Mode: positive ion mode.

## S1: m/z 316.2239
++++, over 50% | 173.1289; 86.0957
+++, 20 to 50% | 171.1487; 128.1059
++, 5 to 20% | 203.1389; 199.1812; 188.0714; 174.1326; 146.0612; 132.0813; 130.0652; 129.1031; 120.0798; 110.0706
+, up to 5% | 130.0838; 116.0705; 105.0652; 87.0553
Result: Ion C15H30N3O4+, likely [M+H]+ of C15H29N3O4; structure open. Eluted at 209 s.
Peak formulas, by exact mass: 86.0957 = C5H12N+ | 87.0553 = C3H7N2O+ | 105.0652 = C3H9N2O2+ | 110.0706 = C5H8N3+ | 116.0705 = C5H10NO2+ | 120.0798 = C8H10N+ | 128.1059 = C7H14NO+ | 130.0652 = C9H8N+ | 132.0813 = C9H10N+ | 171.1487 = C9H19N2O+ | 173.1289 = C8H17N2O2+ | 203.1389 = C9H19N2O3+

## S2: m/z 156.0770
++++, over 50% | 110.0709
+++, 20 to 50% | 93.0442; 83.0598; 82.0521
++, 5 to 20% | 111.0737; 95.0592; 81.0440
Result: Level 2: histidine | C6H9N3O2 | [M+H]+ | NC(Cc1cnc[nH]1)C(=O)O. Compound class: Carboxylic acids and derivatives. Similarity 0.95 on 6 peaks. Eluted at 40 s.
Peak formulas, by exact mass: 81.0440 = C4H5N2+ (C2H5NO2 lost) | 83.0598 = C4H7N2+ (C2H3NO2 lost) | 93.0442 = C5H5N2+ (CH5NO2 lost) | 95.0592 = C5H7N2+ (CH3NO2 lost) | 110.0709 = C5H8N3+ histidine immonium

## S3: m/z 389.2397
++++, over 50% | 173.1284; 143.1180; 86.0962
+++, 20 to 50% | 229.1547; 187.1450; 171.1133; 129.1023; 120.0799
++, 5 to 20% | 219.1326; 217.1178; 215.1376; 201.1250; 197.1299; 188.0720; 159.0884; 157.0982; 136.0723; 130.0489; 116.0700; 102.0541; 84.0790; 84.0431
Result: Ion C17H33N4O6+, likely [M+H]+ of C17H32N4O6; structure open. Eluted at 207 s.
Peak formulas, by exact mass: 86.0962 = C5H12N+ | 102.0541 = C4H8NO2+ | 116.0700 = C5H10NO2+ | 120.0799 = C8H10N+ | 129.1023 = C6H13N2O+ | 130.0489 = C5H8NO3+ | 136.0723 = C3H10N3O3+ | 143.1180 = C7H15N2O+ | 171.1133 = C8H15N2O2+ | 173.1284 = C8H17N2O2+ | 201.1250 = C12H15N3+• | 215.1376 = C10H19N2O3+ | 217.1178 = C9H17N2O4+ | 219.1326 = C9H19N2O4+ | 229.1547 = C11H21N2O3+

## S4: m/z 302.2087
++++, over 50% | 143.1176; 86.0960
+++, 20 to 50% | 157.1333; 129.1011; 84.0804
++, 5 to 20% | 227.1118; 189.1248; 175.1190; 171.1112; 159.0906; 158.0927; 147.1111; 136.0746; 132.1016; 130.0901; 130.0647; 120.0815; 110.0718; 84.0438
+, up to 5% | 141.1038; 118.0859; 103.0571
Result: Ion C14H28N3O4+, likely [M+H]+ of C14H27N3O4; structure open. Eluted at 218 s.
Peak formulas, by exact mass: 84.0438 = C4H6NO+ | 84.0804 = C5H10N+ | 86.0960 = C5H12N+ | 110.0718 = C5H8N3+ | 118.0859 = C5H12NO2+ | 120.0815 = C8H10N+ | 129.1011 = C6H13N2O+ | 130.0647 = C9H8N+ | 132.1016 = C6H14NO2+ | 136.0746 = C8H10NO+ | 143.1176 = C7H15N2O+ | 157.1333 = C8H17N2O+ | 158.0927 = C6H12N3O2+ | 159.0906 = C10H11N2+

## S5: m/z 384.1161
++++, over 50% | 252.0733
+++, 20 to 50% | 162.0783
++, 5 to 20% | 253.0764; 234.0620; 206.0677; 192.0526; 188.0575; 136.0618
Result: Level 2: S-N6-succinyladenosine | C14H17N5O8 | [M+H]+ | O=C(O)CC(Nc1ncnc2c1ncn2C1OC(CO)C(O)C1O)C(=O)O. Compound class: Nucleosides, nucleotides, and analogues / Purine nucleosides. Eluted at 166 s.
Peak formulas, by exact mass: 136.0618 = C5H6N5+ protonated adenine | 162.0783 = C9H10N2O+• | 188.0575 = C10H8N2O2+• | 192.0526 = C9H8N2O3+• | 206.0677 = C8H8N5O2+ | 234.0620 = C9H8N5O3+

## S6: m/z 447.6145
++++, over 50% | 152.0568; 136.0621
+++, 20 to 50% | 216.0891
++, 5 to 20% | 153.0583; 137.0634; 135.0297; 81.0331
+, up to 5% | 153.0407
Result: Not annotated. Eluted at 181 s.

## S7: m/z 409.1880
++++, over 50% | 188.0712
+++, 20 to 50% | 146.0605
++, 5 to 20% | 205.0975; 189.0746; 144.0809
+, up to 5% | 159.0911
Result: Composition C22H25N4O4+; not identified further. Class: Indoles and derivatives. Eluted at 177 s.
Peak formulas, by exact mass: 144.0809 = C10H10N+ | 146.0605 = C9H8NO+ | 159.0911 = C10H11N2+ | 188.0712 = C11H10NO2+ | 205.0975 = C11H13N2O2+
Chance of each structure for C11H12N2O2 [2M+H]+: Tryptophan, NC(Cc1c[nH]c2ccccc12)C(=O)O, p=30% | other, p=70%

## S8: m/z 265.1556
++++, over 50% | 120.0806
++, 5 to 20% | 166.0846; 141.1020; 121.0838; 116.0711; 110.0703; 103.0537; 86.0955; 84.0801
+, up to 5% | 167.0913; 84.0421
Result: Ion C14H21N2O3+, likely [M+H]+ of C14H20N2O3; structure open. Class: Carboxylic acids and derivatives. Eluted at 213 s.
Peak formulas, by exact mass: 84.0801 = C5H10N+ | 86.0955 = C5H12N+ | 103.0537 = C8H7+ | 116.0711 = C5H10NO2+ | 120.0806 = C8H10N+ | 141.1020 = C7H13N2O+

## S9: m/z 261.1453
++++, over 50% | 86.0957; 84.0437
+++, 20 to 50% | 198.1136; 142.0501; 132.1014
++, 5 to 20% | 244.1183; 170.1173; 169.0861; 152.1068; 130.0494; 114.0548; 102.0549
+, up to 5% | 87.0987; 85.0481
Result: gamma-Glutamylleucine, CC(C)CC(NC(=O)CCC(N)C(=O)O)C(=O)O or a close isomer (C11H20N2O5, [M+H]+). Class: Carboxylic acids and derivatives. Eluted at 186 s.
Peak formulas, by exact mass: 84.0437 = C4H6NO+ | 86.0957 = C5H12N+ | 102.0549 = C4H8NO2+ | 114.0548 = C5H8NO2+ | 130.0494 = C5H8NO3+ | 132.1014 = C6H14NO2+ | 142.0501 = C6H8NO3+ | 152.1068 = C9H14NO+ | 169.0861 = C9H13O3+ (C2H8N2O2 lost) | 170.1173 = C9H16NO2+ (C2H5NO3 lost) | 244.1183 = C11H18NO5+ (NH3 lost)
Chance of each structure for C11H20N2O5 [M+H]+: gamma-Glutamylleucine, CC(C)CC(NC(=O)CCC(N)C(=O)O)C(=O)O, p=48% | gamma-Glu-Ile, CCC(C)C(NC(=O)CCC(N)C(=O)O)C(=O)O, p=5% | CC(C)CC(NC(CCC(N)=O)C(=O)O)C(=O)O, p=4% | Glu-Leu, CC(C)CC(NC(=O)C(N)CCC(=O)O)C(=O)O, p=3% | other, p=40%

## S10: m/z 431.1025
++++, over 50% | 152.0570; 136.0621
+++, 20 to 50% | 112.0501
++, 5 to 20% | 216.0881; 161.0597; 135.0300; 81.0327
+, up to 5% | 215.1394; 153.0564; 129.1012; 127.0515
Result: Unassigned. Eluted at 189 s.

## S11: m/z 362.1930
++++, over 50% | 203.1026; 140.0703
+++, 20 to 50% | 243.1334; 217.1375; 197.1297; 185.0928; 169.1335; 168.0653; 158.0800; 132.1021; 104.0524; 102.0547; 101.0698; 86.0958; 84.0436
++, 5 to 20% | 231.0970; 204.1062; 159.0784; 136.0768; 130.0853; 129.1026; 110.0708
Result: Ion C15H28N3O7+, likely [M+H]+ of C15H27N3O7; structure open. Eluted at 193 s.
Peak formulas, by exact mass: 84.0436 = C4H6NO+ | 86.0958 = C5H12N+ | 101.0698 = C4H9N2O+ | 102.0547 = C4H8NO2+ | 110.0708 = C5H8N3+ | 129.1026 = C6H13N2O+ | 130.0853 = C6H12NO2+ | 132.1021 = C6H14NO2+ | 140.0703 = C7H10NO2+ | 158.0800 = C7H12NO3+ | 159.0784 = C9H9N3+• | 168.0653 = C8H10NO3+ | 169.1335 = C9H17N2O+ | 203.1026 = C8H15N2O4+ | 231.0970 = C9H15N2O5+ | 243.1334 = C11H19N2O4+

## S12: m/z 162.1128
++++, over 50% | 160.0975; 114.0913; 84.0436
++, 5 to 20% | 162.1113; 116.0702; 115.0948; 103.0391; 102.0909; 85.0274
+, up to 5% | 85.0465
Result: Composition C7H16NO3+; not identified further. Eluted at 36 s.
Peak formulas, by exact mass: 84.0436 = C4H6NO+ (C3H10O2 lost) | 85.0274 = C4H5O2+ (C3H11NO lost) | 102.0909 = C5H12NO+ (C2H4O2 lost) | 103.0391 = C4H7O3+ (C3H9N lost) | 114.0913 = C6H12NO+ (CH4O2 lost) | 116.0702 = C5H10NO2+ (C2H6O lost) | 162.1113 = C7H16NO3+ (precursor)

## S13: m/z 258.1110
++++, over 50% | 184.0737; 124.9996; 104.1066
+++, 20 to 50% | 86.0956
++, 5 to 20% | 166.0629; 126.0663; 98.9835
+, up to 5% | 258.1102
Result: [M+H]+, C8H20NO6P, C[N+](C)(C)CCOP(=O)([O-])OCC(O)CO, Glycero-3-phosphocholine [level 2]. Compound class: Glycerophospholipids. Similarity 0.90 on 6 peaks. Eluted at 36 s.
Peak formulas, by exact mass: 86.0956 = C5H12N+ | 98.9835 = H4O4P+ | 104.1066 = C5H14NO+ choline | 124.9996 = C2H6O4P+ | 166.0629 = C5H13NO3P+ (C3H8O3 lost) | 184.0737 = C5H15NO4P+ phosphocholine head group | 258.1102 = C8H21NO6P+ (precursor)

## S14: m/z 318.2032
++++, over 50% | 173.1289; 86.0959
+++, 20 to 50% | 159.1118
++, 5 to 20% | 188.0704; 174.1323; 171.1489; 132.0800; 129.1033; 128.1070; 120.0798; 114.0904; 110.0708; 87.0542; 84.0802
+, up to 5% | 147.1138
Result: Ion C14H28N3O5+, likely [M+H]+ of C14H27N3O5; structure open. Class: Carboxylic acids and derivatives. Eluted at 211 s.
Peak formulas, by exact mass: 84.0802 = C5H10N+ | 86.0959 = C5H12N+ | 87.0542 = C3H7N2O+ | 110.0708 = C5H8N3+ | 114.0904 = C6H12NO+ | 120.0798 = C8H10N+ | 128.1070 = C7H14NO+ | 132.0800 = C9H10N+ | 159.1118 = C7H15N2O2+ | 171.1489 = C9H19N2O+ | 173.1289 = C8H17N2O2+
Chance of each structure for C14H27N3O5 [M+H]+: Ser-Leu-Val, CC(C)CC(NC(=O)C(N)CO)C(=O)NC(C(=O)O)C(C)C, p=19% | Ser-Ile-Val, CCC(C)C(NC(=O)C(N)CO)C(=O)NC(C(=O)O)C(C)C, p=11% | other, p=70%

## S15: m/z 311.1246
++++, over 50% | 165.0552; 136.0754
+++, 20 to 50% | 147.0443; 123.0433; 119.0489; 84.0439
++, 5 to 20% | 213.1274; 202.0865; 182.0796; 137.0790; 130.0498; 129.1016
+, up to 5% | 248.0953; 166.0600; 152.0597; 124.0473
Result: C14H18N2O6, seen as [M+H]+. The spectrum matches Glutamyltyrosine, NC(CCC(=O)NC(Cc1ccc(O)cc1)C(=O)O)C(=O)O (MSI level 2). (Carboxylic acids and derivatives). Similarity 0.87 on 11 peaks. Eluted at 109 s.
Peak formulas, by exact mass: 84.0439 = C4H6NO+ | 119.0489 = C8H7O+ | 123.0433 = C7H7O2+ | 130.0498 = C5H8NO3+ | 136.0754 = C8H10NO+ tyrosine immonium | 147.0443 = C9H7O2+ | 165.0552 = C9H9O3+ | 202.0865 = C12H12NO2+

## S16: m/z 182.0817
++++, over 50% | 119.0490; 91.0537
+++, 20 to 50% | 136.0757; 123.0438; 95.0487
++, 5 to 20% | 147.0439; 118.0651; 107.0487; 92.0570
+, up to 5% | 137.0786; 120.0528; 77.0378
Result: C9H11NO3, seen as [M+H]+. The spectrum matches Tyrosine, NC(Cc1ccc(O)cc1)C(=O)O (MSI level 2). Belongs to Carboxylic acids and derivatives. Eluted at 52 s.
Peak formulas, by exact mass: 77.0378 = C6H5+ phenyl | 91.0537 = C7H7+ benzyl/tropylium | 95.0487 = C6H7O+ (C3H5NO2 lost) | 107.0487 = C7H7O+ hydroxybenzyl | 118.0651 = C8H8N+ (CH2O2 + H2O lost) | 119.0490 = C8H7O+ (CH5NO2 lost) | 123.0438 = C7H7O2+ (C2H5NO lost) | 136.0757 = C8H10NO+ tyrosine immonium | 147.0439 = C9H7O2+ (H2O + NH3 lost)

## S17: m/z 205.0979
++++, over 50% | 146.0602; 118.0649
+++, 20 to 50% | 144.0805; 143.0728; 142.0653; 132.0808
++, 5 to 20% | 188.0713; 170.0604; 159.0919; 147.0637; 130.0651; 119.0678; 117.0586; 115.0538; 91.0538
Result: Level 2: Tryptophan | C11H12N2O2 | [M+H]+ | NC(Cc1c[nH]c2ccccc12)C(=O)O. Belongs to Organoheterocyclic compounds / Indoles and derivatives. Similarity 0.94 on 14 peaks. Eluted at 175 s.
Peak formulas, by exact mass: 91.0538 = C7H7+ | 115.0538 = C9H7+ (C2H6N2O2 lost) | 118.0649 = C8H8N+ (C3H5NO2 lost) | 130.0651 = C9H8N+ indolylmethyl (quinolinium) | 132.0808 = C9H10N+ (C2H3NO2 lost) | 142.0653 = C10H8N+ (CH5NO2 lost) | 143.0728 = C10H9N+• | 144.0805 = C10H10N+ (CH3NO2 lost) | 146.0602 = C9H8NO+ (C2H5NO lost) | 159.0919 = C10H11N2+ tryptophan immonium | 170.0604 = C11H8NO+ (H2O + NH3 lost)

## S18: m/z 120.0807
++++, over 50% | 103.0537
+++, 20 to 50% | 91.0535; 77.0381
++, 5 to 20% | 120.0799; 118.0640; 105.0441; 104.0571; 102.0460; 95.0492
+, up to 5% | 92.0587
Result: Composition C8H10N+; not identified further. Eluted at 85 s.
Peak formulas, by exact mass: 77.0381 = C6H5+ (C2H5N lost) | 91.0535 = C7H7+ (CH3N lost) | 103.0537 = C8H7+ (NH3 lost) | 120.0799 = C8H10N+ (precursor)

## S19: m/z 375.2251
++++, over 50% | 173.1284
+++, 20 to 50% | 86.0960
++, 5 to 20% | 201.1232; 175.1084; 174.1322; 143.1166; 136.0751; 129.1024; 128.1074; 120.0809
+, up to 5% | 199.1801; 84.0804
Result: Ion C16H31N4O6+, likely [M+H]+ of C16H30N4O6; structure open. Eluted at 202 s.
Peak formulas, by exact mass: 84.0804 = C5H10N+ | 86.0960 = C5H12N+ | 120.0809 = C8H10N+ | 128.1074 = C7H14NO+ | 129.1024 = C6H13N2O+ | 136.0751 = C8H10NO+ | 143.1166 = C7H15N2O+ | 173.1284 = C8H17N2O2+ | 199.1801 = C11H23N2O+ | 201.1232 = C9H17N2O3+

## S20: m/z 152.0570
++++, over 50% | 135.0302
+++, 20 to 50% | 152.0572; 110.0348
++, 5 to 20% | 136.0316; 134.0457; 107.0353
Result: [M+H]+, C5H5N5O, Nc1nc(=O)c2[nH]cnc2[nH]1, guanine [level 2] The spectrum does not separate it from Isoguanine (Nc1nc(=O)[nH]c2nc[nH]c12). (Imidazopyrimidines). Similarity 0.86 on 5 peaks. Eluted at 63 s.
Peak formulas, by exact mass: 110.0348 = C4H4N3O+ (CH2N2 lost) | 134.0457 = C5H4N5+ (H2O lost) | 135.0302 = C5H3N4O+ (NH3 lost) | 152.0572 = C5H6N5O+ (precursor)

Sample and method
Organism: Kyphosus sandwicensis
Acquired on: maXis
Preparation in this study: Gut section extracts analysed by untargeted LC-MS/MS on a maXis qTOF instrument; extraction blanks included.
Treatment: mixed Sargassum and Gracilaria diet
Material: pyloric caeca
Setting: farmed
Dataset: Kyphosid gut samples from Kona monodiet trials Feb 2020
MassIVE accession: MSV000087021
